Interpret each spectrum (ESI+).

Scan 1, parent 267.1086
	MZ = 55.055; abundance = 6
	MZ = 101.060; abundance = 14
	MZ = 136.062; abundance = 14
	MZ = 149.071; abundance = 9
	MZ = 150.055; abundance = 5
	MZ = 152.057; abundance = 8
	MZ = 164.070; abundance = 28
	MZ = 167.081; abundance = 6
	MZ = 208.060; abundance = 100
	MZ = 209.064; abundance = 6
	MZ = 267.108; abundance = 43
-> Formula only (level 4): C11H14N4O4, [M+H]+. RT 23 s.
Peak assignments: 267.108 precursor; 208.060 C10H10NO4+ loss of CH5N3; 167.081 C8H11N2O2+ loss of C3H4N2O2; 164.070 C9H10NO2+ loss of C2H5N3O2; 150.055 C8H8NO2+ loss of C3H7N3O2; 149.071 C8H9N2O+ loss of C3H6N2O3; 101.060 C5H9O2+ loss of C6H6N4O2; 55.055 C4H7+

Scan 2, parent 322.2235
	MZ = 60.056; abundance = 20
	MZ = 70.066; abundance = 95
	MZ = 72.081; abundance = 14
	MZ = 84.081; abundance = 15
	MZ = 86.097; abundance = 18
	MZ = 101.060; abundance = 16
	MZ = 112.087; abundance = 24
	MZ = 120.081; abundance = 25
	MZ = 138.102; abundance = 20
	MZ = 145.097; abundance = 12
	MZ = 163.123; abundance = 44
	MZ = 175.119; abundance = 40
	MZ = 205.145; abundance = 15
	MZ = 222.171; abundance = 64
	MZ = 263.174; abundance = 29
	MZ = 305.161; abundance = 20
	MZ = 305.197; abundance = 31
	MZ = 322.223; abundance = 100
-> Ion C16H28N5O2+; neutral C16H27N5O2, RDBE 6; structure open. RT 28 s.
Peak assignments: 322.223 precursor; 305.197 C16H25N4O2+ loss of NH3; 263.174 C13H21N5O+•; 222.171 C11H20N5+ loss of C5H8O2; 205.145 C11H17N4+ loss of C5H11NO2; 175.119 C6H15N4O2+ loss of C10H13N; 163.123 C10H15N2+ loss of C6H13N3O2; 145.097 C6H13N2O2+ loss of C10H15N3; 138.102 C7H12N3+ loss of C9H16N2O2; 120.081 C8H10N+; 112.087 C5H10N3+; 101.060 C5H9O2+; 86.097 C5H12N+; 84.081 C5H10N+; 72.081 C4H10N+; 70.066 C4H8N+

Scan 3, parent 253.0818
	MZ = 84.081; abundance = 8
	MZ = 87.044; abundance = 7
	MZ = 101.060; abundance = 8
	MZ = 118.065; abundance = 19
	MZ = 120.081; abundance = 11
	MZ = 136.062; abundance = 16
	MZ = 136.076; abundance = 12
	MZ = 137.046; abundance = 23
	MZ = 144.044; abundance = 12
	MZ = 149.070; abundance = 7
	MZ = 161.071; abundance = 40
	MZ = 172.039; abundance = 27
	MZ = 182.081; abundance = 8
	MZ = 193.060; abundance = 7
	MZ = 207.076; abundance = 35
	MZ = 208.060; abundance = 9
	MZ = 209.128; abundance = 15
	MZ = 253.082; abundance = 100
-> C11H13N2O5+; most likely C11H12N2O5 as [M+H]+. No structure assigned. RT 25 s.
Peak assignments: 253.082 precursor; 208.060 C10H10NO4+ loss of CH3NO; 207.076 C10H11N2O3+ loss of CH2O2; 193.060 C9H9N2O3+ loss of C2H4O2; 182.081 C9H12NO3+ loss of C2HNO2; 172.039 C10H6NO2+ loss of CH7NO3; 161.071 C9H9N2O+ loss of C2H4O4; 149.070 C8H9N2O+ loss of C3H4O4; 144.044 C9H6NO+ loss of C2H7NO4; 136.076 C8H10NO+ loss of C3H3NO4; 120.081 C8H10N+ loss of C3H3NO5; 118.065 C8H8N+ loss of C3H5NO5; 101.060 C5H9O2+ loss of C6H4N2O3; 87.044 C4H7O2+ loss of C7H6N2O3; 84.081 C5H10N+ loss of C6H3NO5

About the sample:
Sample origin: Rattus norvegicus
Acquired on: Q Exactive
Preparation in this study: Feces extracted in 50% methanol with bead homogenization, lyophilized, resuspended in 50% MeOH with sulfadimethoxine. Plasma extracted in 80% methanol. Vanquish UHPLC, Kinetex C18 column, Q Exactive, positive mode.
Strain: Sprague Dawley
Time: time point 4
Method: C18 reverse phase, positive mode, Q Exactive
Material: feces
Treatment: prebiotic diet (GOS and polydextrose)
Extract: methanol-water methanol-water (1:1)
Latitude and longitude as deposited: 42.06 N, 87.67 W
Sleep: ad libitum
Title: ONR Primary - Stool and Plasma
